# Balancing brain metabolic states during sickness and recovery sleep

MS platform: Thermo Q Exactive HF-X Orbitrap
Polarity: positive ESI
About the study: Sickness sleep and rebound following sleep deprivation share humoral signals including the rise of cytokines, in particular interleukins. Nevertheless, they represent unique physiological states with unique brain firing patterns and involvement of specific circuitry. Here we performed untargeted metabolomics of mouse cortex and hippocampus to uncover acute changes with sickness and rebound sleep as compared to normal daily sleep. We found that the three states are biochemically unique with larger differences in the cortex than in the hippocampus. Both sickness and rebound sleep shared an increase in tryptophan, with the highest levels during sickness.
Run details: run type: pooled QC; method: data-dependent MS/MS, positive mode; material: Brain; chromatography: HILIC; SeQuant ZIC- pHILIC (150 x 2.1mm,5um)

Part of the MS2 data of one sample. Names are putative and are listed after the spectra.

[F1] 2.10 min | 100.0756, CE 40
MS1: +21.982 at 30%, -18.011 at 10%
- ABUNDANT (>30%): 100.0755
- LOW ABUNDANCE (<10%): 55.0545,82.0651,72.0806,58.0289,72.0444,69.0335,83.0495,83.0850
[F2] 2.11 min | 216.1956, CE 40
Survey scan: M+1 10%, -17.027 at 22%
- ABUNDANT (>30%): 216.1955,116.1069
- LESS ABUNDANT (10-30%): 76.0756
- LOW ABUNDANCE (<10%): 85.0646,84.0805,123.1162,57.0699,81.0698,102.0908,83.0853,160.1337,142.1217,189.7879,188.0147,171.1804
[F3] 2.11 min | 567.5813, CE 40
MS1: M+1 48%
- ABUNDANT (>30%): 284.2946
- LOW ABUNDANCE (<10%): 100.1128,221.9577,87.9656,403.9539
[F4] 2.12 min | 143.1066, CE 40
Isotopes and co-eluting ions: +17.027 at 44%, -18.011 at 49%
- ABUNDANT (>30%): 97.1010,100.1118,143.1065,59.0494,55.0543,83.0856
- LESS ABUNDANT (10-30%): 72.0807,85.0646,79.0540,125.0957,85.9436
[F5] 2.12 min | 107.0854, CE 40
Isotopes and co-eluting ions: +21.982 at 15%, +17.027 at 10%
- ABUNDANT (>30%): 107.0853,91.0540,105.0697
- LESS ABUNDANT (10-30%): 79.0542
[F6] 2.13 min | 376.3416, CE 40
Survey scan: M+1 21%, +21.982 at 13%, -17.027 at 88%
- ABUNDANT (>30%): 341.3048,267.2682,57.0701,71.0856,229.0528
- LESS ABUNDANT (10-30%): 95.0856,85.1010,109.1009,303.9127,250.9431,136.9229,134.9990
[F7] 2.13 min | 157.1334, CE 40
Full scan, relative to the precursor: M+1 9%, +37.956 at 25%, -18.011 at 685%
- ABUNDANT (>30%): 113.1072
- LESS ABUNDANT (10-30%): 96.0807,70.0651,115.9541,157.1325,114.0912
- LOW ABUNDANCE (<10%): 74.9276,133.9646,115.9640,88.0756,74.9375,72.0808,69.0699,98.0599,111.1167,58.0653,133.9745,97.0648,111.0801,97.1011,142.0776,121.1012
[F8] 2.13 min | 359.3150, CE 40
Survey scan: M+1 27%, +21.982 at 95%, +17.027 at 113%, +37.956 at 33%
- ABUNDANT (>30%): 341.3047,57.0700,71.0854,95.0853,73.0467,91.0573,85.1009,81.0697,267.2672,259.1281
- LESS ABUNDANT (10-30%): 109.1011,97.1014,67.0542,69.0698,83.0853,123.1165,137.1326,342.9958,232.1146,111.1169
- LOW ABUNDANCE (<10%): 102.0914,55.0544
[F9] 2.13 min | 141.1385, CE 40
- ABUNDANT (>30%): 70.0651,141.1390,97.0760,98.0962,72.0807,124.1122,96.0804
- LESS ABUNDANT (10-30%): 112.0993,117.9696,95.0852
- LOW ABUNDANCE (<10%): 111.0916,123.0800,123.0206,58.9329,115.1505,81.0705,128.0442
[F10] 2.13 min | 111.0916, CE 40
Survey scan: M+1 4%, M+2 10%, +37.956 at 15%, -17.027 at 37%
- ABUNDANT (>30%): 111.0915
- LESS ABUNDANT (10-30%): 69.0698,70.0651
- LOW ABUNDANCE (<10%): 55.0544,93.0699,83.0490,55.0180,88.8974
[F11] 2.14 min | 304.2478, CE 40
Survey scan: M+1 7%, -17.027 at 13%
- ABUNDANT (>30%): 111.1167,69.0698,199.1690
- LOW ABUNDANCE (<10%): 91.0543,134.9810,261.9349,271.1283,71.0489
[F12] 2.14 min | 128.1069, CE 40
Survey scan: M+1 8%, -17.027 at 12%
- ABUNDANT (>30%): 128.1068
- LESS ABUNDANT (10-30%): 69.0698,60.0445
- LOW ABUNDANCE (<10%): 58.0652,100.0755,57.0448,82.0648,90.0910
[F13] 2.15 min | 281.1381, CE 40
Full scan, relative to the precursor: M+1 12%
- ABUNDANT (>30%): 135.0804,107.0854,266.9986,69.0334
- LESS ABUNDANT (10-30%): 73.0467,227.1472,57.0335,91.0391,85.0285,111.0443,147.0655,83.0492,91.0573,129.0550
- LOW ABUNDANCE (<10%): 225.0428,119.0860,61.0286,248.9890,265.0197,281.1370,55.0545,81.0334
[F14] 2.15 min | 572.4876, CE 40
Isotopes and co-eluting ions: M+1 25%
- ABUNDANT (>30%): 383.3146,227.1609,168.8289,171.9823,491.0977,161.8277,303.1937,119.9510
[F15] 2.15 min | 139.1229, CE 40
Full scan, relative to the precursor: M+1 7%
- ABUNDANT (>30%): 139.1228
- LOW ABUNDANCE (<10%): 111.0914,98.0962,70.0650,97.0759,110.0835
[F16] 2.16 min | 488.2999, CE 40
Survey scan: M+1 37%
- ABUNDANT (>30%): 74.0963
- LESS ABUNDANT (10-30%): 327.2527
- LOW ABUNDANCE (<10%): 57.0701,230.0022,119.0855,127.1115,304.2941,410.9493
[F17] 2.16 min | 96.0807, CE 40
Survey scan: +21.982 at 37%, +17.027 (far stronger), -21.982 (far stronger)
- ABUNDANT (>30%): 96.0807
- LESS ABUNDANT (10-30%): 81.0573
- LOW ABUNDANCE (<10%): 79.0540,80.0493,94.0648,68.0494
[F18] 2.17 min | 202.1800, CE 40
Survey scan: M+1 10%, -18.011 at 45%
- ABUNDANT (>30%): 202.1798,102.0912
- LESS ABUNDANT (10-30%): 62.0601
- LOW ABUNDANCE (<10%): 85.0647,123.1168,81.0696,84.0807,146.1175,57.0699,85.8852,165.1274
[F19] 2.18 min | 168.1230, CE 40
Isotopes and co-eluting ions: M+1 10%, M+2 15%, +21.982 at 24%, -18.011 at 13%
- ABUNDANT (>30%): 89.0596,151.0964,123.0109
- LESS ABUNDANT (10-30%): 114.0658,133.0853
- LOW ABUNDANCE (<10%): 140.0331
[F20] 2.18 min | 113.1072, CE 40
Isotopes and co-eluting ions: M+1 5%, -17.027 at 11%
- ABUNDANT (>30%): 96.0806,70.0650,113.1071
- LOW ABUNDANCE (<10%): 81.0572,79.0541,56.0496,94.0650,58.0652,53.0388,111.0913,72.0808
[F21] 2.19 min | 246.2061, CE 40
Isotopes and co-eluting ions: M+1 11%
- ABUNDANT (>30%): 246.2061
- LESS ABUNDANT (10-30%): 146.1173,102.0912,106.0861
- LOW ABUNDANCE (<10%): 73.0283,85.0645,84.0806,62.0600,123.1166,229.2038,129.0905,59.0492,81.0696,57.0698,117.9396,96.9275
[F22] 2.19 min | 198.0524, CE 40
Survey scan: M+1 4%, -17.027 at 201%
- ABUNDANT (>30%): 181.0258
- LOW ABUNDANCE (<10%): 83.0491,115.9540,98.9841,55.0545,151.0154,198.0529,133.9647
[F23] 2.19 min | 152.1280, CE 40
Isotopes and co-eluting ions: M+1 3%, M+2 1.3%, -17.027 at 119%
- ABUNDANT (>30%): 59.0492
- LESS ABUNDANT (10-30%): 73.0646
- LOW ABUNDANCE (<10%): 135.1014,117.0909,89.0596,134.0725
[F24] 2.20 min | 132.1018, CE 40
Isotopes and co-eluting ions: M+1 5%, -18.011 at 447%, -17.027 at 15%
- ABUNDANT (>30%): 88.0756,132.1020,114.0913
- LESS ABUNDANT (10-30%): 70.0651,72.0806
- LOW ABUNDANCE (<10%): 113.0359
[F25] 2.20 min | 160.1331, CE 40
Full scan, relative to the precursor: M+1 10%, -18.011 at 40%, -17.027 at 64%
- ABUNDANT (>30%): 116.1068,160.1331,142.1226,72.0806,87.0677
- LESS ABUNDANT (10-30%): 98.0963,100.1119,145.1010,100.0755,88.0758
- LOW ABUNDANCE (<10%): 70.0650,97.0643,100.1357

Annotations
F1 (100.0756): Ion formula C5H10NO+; adduct and structure open.
Peaks:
  55.0545 C4H7+ loss of CH3NO
  58.0289 C2H4NO+ loss of C3H6
  69.0335 C4H5O+ loss of CH5N
  72.0444 C3H6NO+ loss of C2H4
  72.0806 C4H10N+ loss of CO
  82.0651 C5H8N+ loss of H2O
  83.0495 C5H7O+ loss of NH3
  100.0755 C5H10NO+ (precursor)
F2 (216.1956): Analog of 4-Hydroxy-1-(2-hydroxyethyl)-2,2,6,6-tetramethylpiperidine (CC1(C)CC(O)CC(C)(C)N1CCO); mass difference +14.0157, +CH2. 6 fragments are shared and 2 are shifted. That gives C12H25NO2 ([M+H]+). Reads as one more CH2 (methylated form or homolog). The link is tentative.
Peaks:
  57.0699 C4H9+
  76.0756 C3H10NO+
  81.0698 C6H9+
  83.0853 C6H11+
  84.0805 C5H10N+
  85.0646 C5H9O+
  102.0908 C5H12NO+
  116.1069 C6H14NO+
  123.1162 C9H15+ loss of C3H11NO2
  216.1955 C12H26NO2+ (precursor)
F3 (567.5813): Ion formula C36H75N2O2+; adduct and structure open. (p = 0.91).
Peaks:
  100.1128 C6H14N+
  284.2946 C18H38NO+
F4 (143.1066): Ion formula C8H15O2+; adduct and structure open.
Peaks:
  55.0543 C4H7+ loss of C4H8O2
  59.0494 C3H7O+ loss of C5H8O
  79.0540 C6H7+ loss of C2H8O2
  83.0856 C6H11+ loss of C2H4O2
  85.0646 C5H9O+ loss of C3H6O
  97.1010 C7H13+ loss of CH2O2
  125.0957 C8H13O+ loss of H2O
  143.1065 C8H15O2+ (precursor)
F5 (107.0854): Ion formula C8H11+; adduct and structure open. (p = 1.00).
Peaks:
  79.0542 C6H7+ loss of C2H4
  91.0540 C7H7+ loss of CH4
  107.0853 C8H11+ (precursor)
Ranked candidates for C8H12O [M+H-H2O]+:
  7% 2,5-dimethylcyclohexa-2,4-dien-1-ol, CC1=CC=C(C)C(O)C1
  6% 1,5-dimethylcyclohexa-2,4-dien-1-ol, CC1=CC=CC(C)(O)C1
  5% 1,4-dimethylcyclohexa-2,4-dien-1-ol, CC1=CCC(C)(O)C=C1
  82% not listed
F6 (376.3416): Ion formula C21H46NO4+; adduct and structure open. Likely class: Glycerolipids. (p = 0.99).
Peaks:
  57.0701 C4H9+
  71.0856 C5H11+
  85.1010 C6H13+
  95.0856 C7H11+
  109.1009 C8H13+
  267.2682 C18H35O+
  341.3048 C21H41O3+ loss of H2O + NH3
F7 (157.1334): Ion formula C8H17N2O+; adduct and structure open.
Peaks:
  69.0699 C5H9+ loss of C3H8N2O
  70.0651 C4H8N+ loss of C4H9NO
  72.0808 C4H10N+ loss of C4H7NO
  88.0756 C4H10NO+ loss of C4H7N
  96.0807 C6H10N+ loss of C2H7NO
  113.1072 C6H13N2+ loss of C2H4O
  114.0912 C6H12NO+ loss of C2H5N
  157.1325 C8H17N2O+ (precursor)
F8 (359.3150): Tentative: MG 18:0 (C21H42O4, [M+H]+). Branching and the place of the chain on the backbone are not determined. (monoacylglycerol).
Peaks:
  55.0544 C4H7+
  57.0700 C4H9+
  67.0542 C5H7+
  69.0698 C5H9+
  71.0854 C5H11+
  81.0697 C6H9+
  83.0853 C6H11+
  85.1009 C6H13+
  95.0853 C7H11+
  97.1014 C7H13+
  109.1011 C8H13+
  111.1169 C8H15+
  123.1165 C9H15+
  137.1326 C10H17+
  267.2672 C18H35O+ loss of C3H8O3
  341.3047 C21H41O3+ loss of H2O
F9 (141.1385): Ion formula C8H17N2+; adduct and structure open.
Peaks:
  70.0651 C4H8N+ loss of C4H9N
  72.0807 C4H10N+ loss of C4H7N
  81.0705 C6H9+ loss of C2H8N2
  95.0852 C7H11+ loss of CH6N2
  96.0804 C6H10N+ loss of C2H7N
  97.0760 C5H9N2+ loss of C3H8
  98.0962 C6H12N+ loss of C2H5N
  111.0916 C6H11N2+ loss of C2H6
  124.1122 C8H14N+ loss of NH3
  141.1390 C8H17N2+ (precursor)
F10 (111.0916): Ion formula C6H11N2+; adduct and structure open. (p = 1.00).
Peaks:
  55.0544 C4H7+ loss of C2H4N2
  69.0698 C5H9+ loss of CH2N2
  70.0651 C4H8N+ loss of C2H3N
  111.0915 C6H11N2+ (precursor)
F11 (304.2478): Ion formula C16H34NO4+; adduct and structure open. Likely class: Carboxylic acids and derivatives. (p = 1.00).
Peaks:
  69.0698 C5H9+
  71.0489 C4H7O+
  91.0543 C7H7+
  111.1167 C8H15+
  199.1690 C12H23O2+
F12 (128.1069): Ion formula C7H14NO+; adduct and structure open. (p = 1.00).
Peaks:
  58.0652 C3H8N+ loss of C4H6O
  60.0445 C2H6NO+ loss of C5H8
  69.0698 C5H9+ loss of C2H5NO
  82.0648 C5H8N+ loss of C2H6O
  90.0910 C4H12NO+ loss of C3H2
  100.0755 C5H10NO+ loss of C2H4
  128.1068 C7H14NO+ (precursor)
F13 (281.1381): Ion formula C15H21O5+; adduct and structure open.
Peaks:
  55.0545 C4H7+
  57.0335 C3H5O+
  61.0286 C2H5O2+
  69.0334 C4H5O+
  81.0334 C5H5O+
  83.0492 C5H7O+
  85.0285 C4H5O2+
  91.0391 C3H7O3+
  107.0854 C8H11+
  111.0443 C6H7O2+
  119.0860 C9H11+
  129.0550 C6H9O3+
  135.0804 C9H11O+
  147.0655 C6H11O4+
  281.1370 C15H21O5+ (precursor)
Ranked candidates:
  8% Cc1ccc(C2OC(CO)C(O)C(C(O)CO)O2)cc1C as [M+H-H2O]+
  4% Cc1ccc(C2OCC3OCC(O)C(O)C3O2)cc1C as [M+H]+ (in silico)
  88% not listed
F14 (572.4876): Level 3: TG 30:0 | C33H62O6 | [M+NH4]+.
Peaks:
  383.3146 C23H43O4+
F15 (139.1229): Ion formula C8H15N2+; adduct and structure open.
Peaks:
  70.0650 C4H8N+ loss of C4H7N
  97.0759 C5H9N2+ loss of C3H6
  98.0962 C6H12N+ loss of C2H3N
  111.0914 C6H11N2+ loss of C2H4
  139.1228 C8H15N2+ (precursor)
F16 (488.2999): Level 4: C28H42NO6+.
Peaks:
  74.0963 C4H12N+
  327.2527 C19H35O4+
F17 (96.0807): Ion formula C6H10N+; adduct and structure open.
Peaks:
  68.0494 C4H6N+ loss of C2H4
  79.0540 C6H7+ loss of NH3
  80.0493 C5H6N+ loss of CH4
  96.0807 C6H10N+ (precursor)
F18 (202.1800): [M+H]+ of 4-Hydroxy-1-(2-hydroxyethyl)-2,2,6,6-tetramethylpiperidine (C11H23NO2); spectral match. C1(O)CC(C)(C)N(CCO)C(C)(C)C1.
Peaks:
  62.0601 C2H8NO+
  81.0696 C6H9+
  84.0807 C5H10N+ tetrahydropyridinium (piperidine type)
  85.0647 C5H9O+
  102.0912 C5H12NO+
  123.1168 C9H15+ loss of C2H9NO2
  146.1175 C7H16NO2+ loss of C4H8
  202.1798 C11H24NO2+ (precursor)
F19 (168.1230): Ion C6H18NO4+, likely [M+NH4]+ of C6H14O4; structure open. Likely class: Organooxygen compounds. (p = 0.95).
Peaks:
  89.0596 C4H9O2+ loss of C2H9NO2
  133.0853 C6H13O3+ loss of H2O + NH3
  151.0964 C6H15O4+ loss of NH3
Ranked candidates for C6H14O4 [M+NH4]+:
  63% Triethylene glycol, OCCOCCOCCO
  37% not listed
F20 (113.1072): Ion formula C6H13N2+; adduct and structure open. (p = 1.00).
Peaks:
  70.0650 C4H8N+ loss of C2H5N
  96.0806 C6H10N+ loss of NH3
F21 (246.2061): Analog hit: 4-Hydroxy-1-(2-hydroxyethyl)-2,2,6,6-tetramethylpiperidine | CC1(C)CC(O)CC(C)(C)N1CCO | [M+H]+ | delta +44.0262 | +C2H4O. (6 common, 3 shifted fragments) Ion C13H28NO3+, neutral C13H27NO3. The scaffold is a hypothesis.
Peaks:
  57.0698 C4H9+
  59.0492 C3H7O+
  62.0600 C2H8NO+
  81.0696 C6H9+
  84.0806 C5H10N+
  85.0645 C5H9O+
  102.0912 C5H12NO+
  106.0861 C4H12NO2+
  123.1166 C9H15+
  129.0905 C7H13O2+
  146.1173 C7H16NO2+
  246.2061 C13H28NO3+ (precursor)
F22 (198.0524): Ion formula C5H13NO5P+; adduct and structure open.
Peaks:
  83.0491 C5H7O+
  181.0258 C5H10O5P+ loss of NH3
  198.0529 C5H13NO5P+ (precursor)
Ranked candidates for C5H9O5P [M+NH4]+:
  22% O=P12OCC(CO)(CO1)CO2
  78% not listed
F23 (152.1280): Ion C6H18NO3+, likely [M+NH4]+ of C6H14O3; structure open.
Peaks:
  59.0492 C3H7O+ loss of C3H11NO2
  73.0646 C4H9O+ loss of C2H9NO2
  89.0596 C4H9O2+ loss of C2H9NO
  117.0909 C6H13O2+ loss of H2O + NH3
  135.1014 C6H15O3+ loss of NH3
F24 (132.1018): Ion C6H14NO2+, likely [M+H]+ of C6H13NO2; structure open.
Peaks:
  70.0651 C4H8N+ loss of C2H6O2
  72.0806 C4H10N+ loss of C2H4O2
  88.0756 C4H10NO+ loss of C2H4O
  114.0913 C6H12NO+ loss of H2O
  132.1020 C6H14NO2+ (precursor)
Ranked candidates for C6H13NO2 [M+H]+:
  18% 4-(2-Hydroxyethyl)morpholine, OCCN1CCOCC1
  82% not listed
F25 (160.1331): Ion formula C8H18NO2+; adduct and structure open. (p = 1.00).
Peaks:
  70.0650 C4H8N+ loss of C4H10O2
  72.0806 C4H10N+ loss of C4H8O2
  88.0758 C4H10NO+ loss of C4H8O
  97.0643 C6H9O+ loss of C2H9NO
  98.0963 C6H12N+ loss of C2H6O2
  100.0755 C5H10NO+ loss of C3H8O
  100.1119 C6H14N+ loss of C2H4O2
  116.1068 C6H14NO+ loss of C2H4O
  142.1226 C8H16NO+ loss of H2O
  160.1331 C8H18NO2+ (precursor)
